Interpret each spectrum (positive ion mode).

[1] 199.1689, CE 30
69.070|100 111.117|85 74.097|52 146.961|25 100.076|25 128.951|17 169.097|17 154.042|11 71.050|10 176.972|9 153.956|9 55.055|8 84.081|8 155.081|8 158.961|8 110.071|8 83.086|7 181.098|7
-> Ion formula C12H23O2+; adduct and structure open. Retention time: 100 s.
Annotated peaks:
- 55.055 = C4H7+
- 69.070 = C5H9+
- 71.050 = C4H7O+
- 83.086 = C6H11+
- 111.117 = C8H15+ loss of C4H8O2

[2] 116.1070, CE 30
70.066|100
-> Ion formula C6H14NO+; adduct and structure open. Retention time: 101 s.
Annotated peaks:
- 70.066 = C4H8N+ loss of C2H6O

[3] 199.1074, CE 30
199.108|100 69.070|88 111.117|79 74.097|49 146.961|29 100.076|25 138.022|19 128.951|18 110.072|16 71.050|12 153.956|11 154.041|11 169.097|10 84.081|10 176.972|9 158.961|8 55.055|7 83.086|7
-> Ion formula C9H15N2O3+; adduct and structure open. Retention time: 102 s.
Annotated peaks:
- 55.055 = C4H7+
- 69.070 = C5H9+
- 71.050 = C4H7O+
- 74.097 = C4H12N+
- 83.086 = C6H11+
- 84.081 = C5H10N+
- 100.076 = C5H10NO+ loss of C4H5NO2
- 111.117 = C8H15+ loss of CN2O3
- 169.097 = C8H13N2O2+ loss of CH2O
- 199.108 = C9H15N2O3+ precursor

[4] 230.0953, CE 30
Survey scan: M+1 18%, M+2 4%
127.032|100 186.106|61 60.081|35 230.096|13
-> Ion formula C9H16N3O2S+; adduct and structure open. Class: Carboxylic acids and derivatives. Retention time: 103 s.
Annotated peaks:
- 60.081 = C3H10N+
- 127.032 = C5H7N2S+
- 186.106 = C8H16N3S+ loss of CO2
- 230.096 = C9H16N3O2S+ precursor

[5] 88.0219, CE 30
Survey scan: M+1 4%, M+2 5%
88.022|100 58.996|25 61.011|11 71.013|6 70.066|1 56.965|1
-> Ion formula C3H6NS+; adduct and structure open. Retention time: 103 s.
Annotated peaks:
- 58.996 = C2H3S+ loss of CH3N
- 61.011 = C2H5S+ loss of HCN
- 88.022 = C3H6NS+ precursor

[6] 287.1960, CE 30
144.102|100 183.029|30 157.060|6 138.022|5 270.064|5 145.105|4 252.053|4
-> Ion formula C14H27N2O4+; adduct and structure open. Class: Carboxylic acids and derivatives. Retention time: 103 s.
Annotated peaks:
- 144.102 = C7H14NO2+
- 157.060 = C6H9N2O3+

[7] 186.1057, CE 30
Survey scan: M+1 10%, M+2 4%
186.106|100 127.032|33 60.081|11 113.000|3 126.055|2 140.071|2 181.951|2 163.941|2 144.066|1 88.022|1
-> Ion formula C8H16N3S+; adduct and structure open. Possibly formed in the source. Retention time: 104 s.
Annotated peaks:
- 60.081 = C3H10N+
- 88.022 = C3H6NS+ loss of C5H10N2
- 127.032 = C5H7N2S+ loss of C3H9N
- 186.106 = C8H16N3S+ precursor

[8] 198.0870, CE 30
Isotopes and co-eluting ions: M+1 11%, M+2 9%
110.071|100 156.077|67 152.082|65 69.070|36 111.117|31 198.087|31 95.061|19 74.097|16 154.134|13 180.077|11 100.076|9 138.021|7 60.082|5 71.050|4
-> [M+H]+ of C8H11N3O3. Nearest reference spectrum N-Acetylhistidine, CC(=O)NC(Cc1cnc[nH]1)C(=O)O; the fit is partial, so an isomer is as likely. Compound class: Carboxylic acids and derivatives. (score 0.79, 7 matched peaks). Retention time: 104 s.
Annotated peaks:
- 69.070 = C5H9+
- 95.061 = C5H7N2+
- 110.071 = C5H8N3+ loss of C3H4O3
- 152.082 = C7H10N3O+ loss of CH2O2
- 156.077 = C6H10N3O2+ loss of C2H2O
- 180.077 = C8H10N3O2+ loss of H2O
- 198.087 = C8H12N3O3+ precursor

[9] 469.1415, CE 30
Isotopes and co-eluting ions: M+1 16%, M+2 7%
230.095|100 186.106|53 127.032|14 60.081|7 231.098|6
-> No annotation. Retention time: 104 s.

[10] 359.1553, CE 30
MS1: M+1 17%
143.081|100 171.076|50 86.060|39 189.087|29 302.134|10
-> Likely formula C14H22N4O7 ([M+H]+, ion C14H23N4O7+). Class: Carboxylic acids and derivatives. Retention time: 105 s.
Annotated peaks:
- 86.060 = C4H8NO+
- 143.081 = C6H11N2O2+
- 171.076 = C7H11N2O3+
- 189.087 = C7H13N2O4+
- 302.134 = C12H20N3O6+ loss of C2H3NO
Chance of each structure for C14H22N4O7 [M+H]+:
- NCC(=O)N1CC(O)CC1C(=O)N1CC(O)CC1C(=O)NCC(=O)O (in silico) 0.17
- something else 0.83

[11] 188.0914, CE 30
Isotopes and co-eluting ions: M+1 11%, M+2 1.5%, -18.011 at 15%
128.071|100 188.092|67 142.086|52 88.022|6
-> Ion formula C8H14NO4+; adduct and structure open. Class: Carboxylic acids and derivatives. Retention time: 107 s.
Annotated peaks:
- 128.071 = C6H10NO2+ loss of C2H4O2
- 142.086 = C7H12NO2+ loss of CH2O2
- 188.092 = C8H14NO4+ precursor

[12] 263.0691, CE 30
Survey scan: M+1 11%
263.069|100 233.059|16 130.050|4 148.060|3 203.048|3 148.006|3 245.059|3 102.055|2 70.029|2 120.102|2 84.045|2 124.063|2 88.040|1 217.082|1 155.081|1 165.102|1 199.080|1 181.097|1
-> Level 4: C9H15N2O5S+. Retention time: 108 s.
Annotated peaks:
- 70.029 = C3H4NO+
- 84.045 = C4H6NO+
- 88.040 = C3H6NO2+
- 102.055 = C4H8NO2+
- 130.050 = C5H8NO3+
- 148.006 = C4H6NO3S+
- 148.060 = C5H10NO4+
- 155.081 = C7H11N2O2+
- 165.102 = C9H13N2O+ loss of H2O4S
- 181.097 = C9H13N2O2+ loss of H2O3S
- 203.048 = C7H11N2O3S+ loss of C2H4O2
- 217.082 = C8H13N2O5+ loss of CH2S
- 233.059 = C8H13N2O4S+ loss of CH2O
- 263.069 = C9H15N2O5S+ precursor

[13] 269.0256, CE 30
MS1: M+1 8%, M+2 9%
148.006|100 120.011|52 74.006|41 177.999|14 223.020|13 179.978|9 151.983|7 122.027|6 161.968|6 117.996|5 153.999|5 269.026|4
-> Likely formula C7H12N2O5S2 ([M+H]+, ion C7H13N2O5S2+). Class: Carboxylic acids and derivatives. Retention time: 108 s.
Annotated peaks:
- 74.006 = C2H4NS+
- 117.996 = C3H4NO2S+
- 120.011 = C3H6NO2S+
- 122.027 = C3H8NO2S+
- 148.006 = C4H6NO3S+
- 151.983 = C3H6NO2S2+
- 153.999 = C3H8NO2S2+
- 161.968 = C4H4NO2S2+
- 177.999 = C5H8NO2S2+ loss of C2H5NO3
- 179.978 = C4H6NO3S2+ loss of C3H7NO2
- 223.020 = C6H11N2O3S2+ loss of CH2O2
- 269.026 = C7H13N2O5S2+ precursor
Chance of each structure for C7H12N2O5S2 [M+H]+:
- NC(CSSCC(NC=O)C(=O)O)C(=O)O (in silico) 0.16
- something else 0.84

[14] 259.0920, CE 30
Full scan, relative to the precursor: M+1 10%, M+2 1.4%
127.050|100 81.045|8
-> Likely formula C10H14N2O6 ([M+H]+, ion C10H15N2O6+). Retention time: 108 s.
Annotated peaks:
- 81.045 = C4H5N2+
- 127.050 = C5H7N2O2+
Chance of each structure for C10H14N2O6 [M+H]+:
- Imidazoleacetic acid riboside, O=C(O)Cc1cn(C2OC(CO)C(O)C2O)cn1 0.35
- O=C(O)Cc1cncn1C1OC(CO)C(O)C1O 0.05
- something else 0.60

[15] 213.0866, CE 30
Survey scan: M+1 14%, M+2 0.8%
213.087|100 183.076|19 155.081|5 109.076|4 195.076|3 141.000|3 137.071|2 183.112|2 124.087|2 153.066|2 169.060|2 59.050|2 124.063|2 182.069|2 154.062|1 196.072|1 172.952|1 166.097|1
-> Best ion formula, uncertain: C9H13N2O4+. Retention time: 109 s.
Annotated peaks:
- 59.050 = C3H7O+
- 109.076 = C6H9N2+
- 137.071 = C7H9N2O+ loss of C2H4O3
- 153.066 = C7H9N2O2+ loss of C2H4O2
- 155.081 = C7H11N2O2+ loss of C2H2O2
- 169.060 = C7H9N2O3+ loss of C2H4O
- 183.076 = C8H11N2O3+ loss of CH2O
- 195.076 = C9H11N2O3+ loss of H2O
- 213.087 = C9H13N2O4+ precursor

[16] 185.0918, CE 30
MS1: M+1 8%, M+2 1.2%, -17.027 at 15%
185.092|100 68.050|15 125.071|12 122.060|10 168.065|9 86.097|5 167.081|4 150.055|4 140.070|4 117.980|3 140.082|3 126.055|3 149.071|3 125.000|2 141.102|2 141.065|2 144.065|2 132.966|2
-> Ion formula C8H13N2O3+; adduct and structure open. Retention time: 109 s.
Annotated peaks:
- 68.050 = C4H6N+
- 86.097 = C5H12N+ loss of C3HNO3
- 122.060 = C7H8NO+ loss of CH5NO2
- 125.071 = C6H9N2O+ loss of C2H4O2
- 126.055 = C6H8NO2+ loss of C2H5NO
- 140.070 = C7H10NO2+ loss of CH3NO
- 141.065 = C6H9N2O2+ loss of C2H4O
- 141.102 = C7H13N2O+ loss of CO2
- 144.065 = C6H10NO3+ loss of C2H3N
- 149.071 = C8H9N2O+ loss of 2 H2O
- 150.055 = C8H8NO2+ loss of H2O + NH3
- 167.081 = C8H11N2O2+ loss of H2O
- 168.065 = C8H10NO3+ loss of NH3
- 185.092 = C8H13N2O3+ precursor

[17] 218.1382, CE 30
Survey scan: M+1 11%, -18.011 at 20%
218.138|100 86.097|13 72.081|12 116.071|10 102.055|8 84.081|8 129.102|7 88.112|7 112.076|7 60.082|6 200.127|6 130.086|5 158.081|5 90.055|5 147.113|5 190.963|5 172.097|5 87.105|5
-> Ion formula C10H20NO4+; adduct and structure open. Class: Carboxylic acids and derivatives. Retention time: 110 s.
Annotated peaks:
- 60.082 = C3H10N+
- 72.081 = C4H10N+
- 84.081 = C5H10N+
- 86.097 = C5H12N+
- 88.112 = C5H14N+
- 90.055 = C3H8NO2+
- 102.055 = C4H8NO2+
- 112.076 = C6H10NO+
- 116.071 = C5H10NO2+
- 130.086 = C6H12NO2+ loss of C4H8O2
- 158.081 = C7H12NO3+ loss of C3H8O
- 172.097 = C8H14NO3+ loss of C2H6O
- 218.138 = C10H20NO4+ precursor

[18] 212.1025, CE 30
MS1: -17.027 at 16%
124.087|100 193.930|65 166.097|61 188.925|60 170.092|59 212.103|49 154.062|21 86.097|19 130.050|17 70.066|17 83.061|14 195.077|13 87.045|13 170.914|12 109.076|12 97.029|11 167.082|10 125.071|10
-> Likely formula C9H13N3O3 ([M+H]+, ion C9H14N3O3+). Class: Carboxylic acids and derivatives. Retention time: 113 s.
Annotated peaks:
- 70.066 = C4H8N+
- 83.061 = C4H7N2+
- 86.097 = C5H12N+
- 87.045 = C4H7O2+
- 97.029 = C5H5O2+
- 109.076 = C6H9N2+
- 124.087 = C6H10N3+ loss of C3H4O3
- 125.071 = C6H9N2O+ loss of C3H5NO2
- 130.050 = C5H8NO3+ loss of C4H6N2
- 154.062 = C8H10O3+•
- 166.097 = C8H12N3O+ loss of CH2O2
- 167.082 = C8H11N2O2+ loss of CH3NO
- 170.092 = C7H12N3O2+ loss of C2H2O
- 195.077 = C9H11N2O3+ loss of NH3
- 212.103 = C9H14N3O3+ precursor
Chance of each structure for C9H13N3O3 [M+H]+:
- N-Acetyl-1-methyl-histidine, CC(=O)NC(Cc1cn(C)cn1)C(=O)O 0.12
- something else 0.88

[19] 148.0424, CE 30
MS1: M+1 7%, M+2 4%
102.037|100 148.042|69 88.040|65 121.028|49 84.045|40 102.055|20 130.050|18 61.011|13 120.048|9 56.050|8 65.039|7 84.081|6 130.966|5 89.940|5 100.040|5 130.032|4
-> Ion formula C5H10NO2S+; adduct and structure open. Class: Carboxylic acids and derivatives. Retention time: 114 s.
Annotated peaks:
- 56.050 = C3H6N+ loss of C2H4O2S
- 61.011 = C2H5S+ loss of C3H5NO2
- 65.039 = C5H5+ loss of H5NO2S
- 84.045 = C4H6NO+ loss of CH4OS
- 84.081 = C5H10N+ loss of O2S
- 88.040 = C3H6NO2+ loss of C2H4S
- 100.040 = C4H6NO2+ loss of CH4S
- 102.037 = C4H8NS+ loss of CH2O2
- 102.055 = C4H8NO2+ loss of CH2S
- 120.048 = C4H10NOS+ loss of CO
- 130.032 = C5H8NOS+ loss of H2O
- 148.042 = C5H10NO2S+ precursor

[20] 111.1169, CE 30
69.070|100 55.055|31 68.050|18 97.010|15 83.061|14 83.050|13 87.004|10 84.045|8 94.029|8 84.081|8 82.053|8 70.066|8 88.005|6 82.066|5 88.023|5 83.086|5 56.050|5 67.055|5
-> Ion formula C8H15+; adduct and structure open. Retention time: 115 s.
Annotated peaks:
- 55.055 = C4H7+ loss of C4H8
- 67.055 = C5H7+ loss of C3H8
- 69.070 = C5H9+ loss of C3H6
- 83.086 = C6H11+ loss of C2H4

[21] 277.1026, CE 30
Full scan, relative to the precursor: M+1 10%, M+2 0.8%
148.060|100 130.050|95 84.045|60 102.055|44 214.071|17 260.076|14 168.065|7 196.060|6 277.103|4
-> [M+H]+, C10H16N2O7, NC(CCC(=O)NC(CCC(=O)O)C(=O)O)C(=O)O, .gamma.-Glutamyl-L-glutamic Acid [level 2] Isomers are not excluded. Compound class: Organic acids and derivatives > Carboxylic acids and derivatives. Retention time: 116 s.
Annotated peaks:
- 84.045 = C4H6NO+
- 102.055 = C4H8NO2+ from *CCC(N)C(=O)O
- 130.050 = C5H8NO3+ from *C(=O)CCC(N)C(=O)O
- 148.060 = C5H10NO4+ from *NC(CCC(=O)O)C(=O)O
- 168.065 = C8H10NO3+
- 196.060 = C9H10NO4+ loss of CH7NO3
- 214.071 = C9H12NO5+ loss of CH5NO2
- 260.076 = C10H14NO7+ loss of NH3
- 277.103 = C10H17N2O7+ precursor

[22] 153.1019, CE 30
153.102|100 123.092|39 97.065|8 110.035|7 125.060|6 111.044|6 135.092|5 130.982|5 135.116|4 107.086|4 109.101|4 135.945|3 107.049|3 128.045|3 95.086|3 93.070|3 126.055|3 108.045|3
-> Ion formula C8H13N2O+; adduct and structure open. Retention time: 116 s.
Annotated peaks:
- 93.070 = C7H9+ loss of CH4N2O
- 95.086 = C7H11+ loss of CH2N2O
- 97.065 = C6H9O+ loss of C2H4N2
- 107.049 = C7H7O+ loss of CH6N2
- 108.045 = C6H6NO+ loss of C2H7N
- 123.092 = C7H11N2+ loss of CH2O
- 135.092 = C8H11N2+ loss of H2O
- 153.102 = C8H13N2O+ precursor

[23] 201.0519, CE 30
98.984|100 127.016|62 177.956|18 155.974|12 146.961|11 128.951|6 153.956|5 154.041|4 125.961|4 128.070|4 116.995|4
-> Likely formula C5H13O6P ([M+H]+, ion C5H14O6P+). Retention time: 116 s.
Annotated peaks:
- 98.984 = H4O4P+
- 116.995 = H6O5P+ loss of C5H8O
- 127.016 = C2H8O4P+ loss of C3H6O2
Chance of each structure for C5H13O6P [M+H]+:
- 1,3-dihydroxypropan-2-yl ethyl hydrogen phosphate, CCOP(=O)(O)OC(CO)CO 0.09
- 2,3-dihydroxypropyl ethyl hydrogen phosphate, CCOP(=O)(O)OCC(O)CO 0.08
- something else 0.83

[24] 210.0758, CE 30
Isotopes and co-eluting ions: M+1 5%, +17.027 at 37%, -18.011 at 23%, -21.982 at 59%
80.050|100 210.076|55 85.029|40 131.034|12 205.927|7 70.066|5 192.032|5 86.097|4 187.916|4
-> Ion formula C10H12NO4+; adduct and structure open. Retention time: 117 s.
Annotated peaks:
- 70.066 = C4H8N+
- 80.050 = C5H6N+
- 85.029 = C4H5O2+
- 131.034 = C5H7O4+ loss of C5H5N
- 210.076 = C10H12NO4+ precursor

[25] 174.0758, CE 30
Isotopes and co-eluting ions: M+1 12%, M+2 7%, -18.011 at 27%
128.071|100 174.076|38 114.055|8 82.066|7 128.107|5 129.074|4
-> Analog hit: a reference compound | CC(CO)N1CC(O)CC1C(=O)O | [M+H]+ | delta -16.0313 | -CH4. Likely C7H11NO4, observed as [M+H]+. Treat the relationship as a lead only. Retention time: 118 s.
Annotated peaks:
- 114.055 = C5H8NO2+ loss of C2H4O2
- 128.071 = C6H10NO2+ loss of CH2O2
- 174.076 = C7H12NO4+ precursor

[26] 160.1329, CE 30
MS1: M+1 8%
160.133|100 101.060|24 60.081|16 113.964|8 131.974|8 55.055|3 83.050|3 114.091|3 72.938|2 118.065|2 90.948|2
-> Ion formula C8H18NO2+; adduct and structure open. Retention time: 119 s.
Annotated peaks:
- 55.055 = C4H7+
- 60.081 = C3H10N+
- 83.050 = C5H7O+ loss of C3H11NO
- 101.060 = C5H9O2+ loss of C3H9N
- 114.091 = C6H12NO+ loss of C2H6O
- 160.133 = C8H18NO2+ precursor

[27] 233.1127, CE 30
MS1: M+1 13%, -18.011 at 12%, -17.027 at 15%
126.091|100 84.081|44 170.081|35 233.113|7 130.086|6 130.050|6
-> Likely formula C9H16N2O5 ([M+H]+, ion C9H17N2O5+). Class: Carboxylic acids and derivatives. Retention time: 119 s.
Annotated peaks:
- 84.081 = C5H10N+
- 126.091 = C7H12NO+
- 130.050 = C5H8NO3+
- 130.086 = C6H12NO2+
- 170.081 = C8H12NO3+ loss of CH5NO2
- 233.113 = C9H17N2O5+ precursor
Chance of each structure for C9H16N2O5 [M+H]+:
- 2-amino-6-[(2-carboxyacetyl)amino]hexanoic acid, NC(CCCCNC(=O)CC(=O)O)C(=O)O 0.24
- something else 0.76

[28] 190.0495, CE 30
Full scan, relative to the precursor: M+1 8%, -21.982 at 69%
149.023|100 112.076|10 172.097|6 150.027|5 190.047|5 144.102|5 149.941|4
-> Ion formula C10H8NO3+; adduct and structure open. This ion alone may not settle the call. Retention time: 120 s.
Annotated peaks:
- 149.023 = C8H5O3+ loss of C2H3N

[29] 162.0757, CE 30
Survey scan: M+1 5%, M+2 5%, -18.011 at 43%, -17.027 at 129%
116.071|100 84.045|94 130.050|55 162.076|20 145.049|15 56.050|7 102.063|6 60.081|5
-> Putatively Glutamic acid gamma methyl ester (C6H11NO4, [M+H]+): COC(=O)CCC(N)C(=O)O Regioisomers cannot be ruled out by MS2. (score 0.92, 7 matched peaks). Retention time: 121 s.
Annotated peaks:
- 56.050 = C3H6N+
- 84.045 = C4H6NO+ loss of C2H6O3
- 116.071 = C5H10NO2+ loss of CH2O2
- 130.050 = C5H8NO3+ loss of CH4O
- 145.049 = C6H9O4+ loss of NH3
- 162.076 = C6H12NO4+ precursor

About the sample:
Organism or sample type: Mus musculus
Acquired on: Thermo Q Exactive Orbitrap
Study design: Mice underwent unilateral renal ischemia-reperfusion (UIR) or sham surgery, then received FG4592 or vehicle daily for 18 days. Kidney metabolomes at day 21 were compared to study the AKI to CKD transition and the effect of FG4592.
Strain: C57BL/6
Time: day 21 after surgery
Material: kidney
Method: positive mode
Treatment: unilateral ischemia-reperfusion (UIR)
Project: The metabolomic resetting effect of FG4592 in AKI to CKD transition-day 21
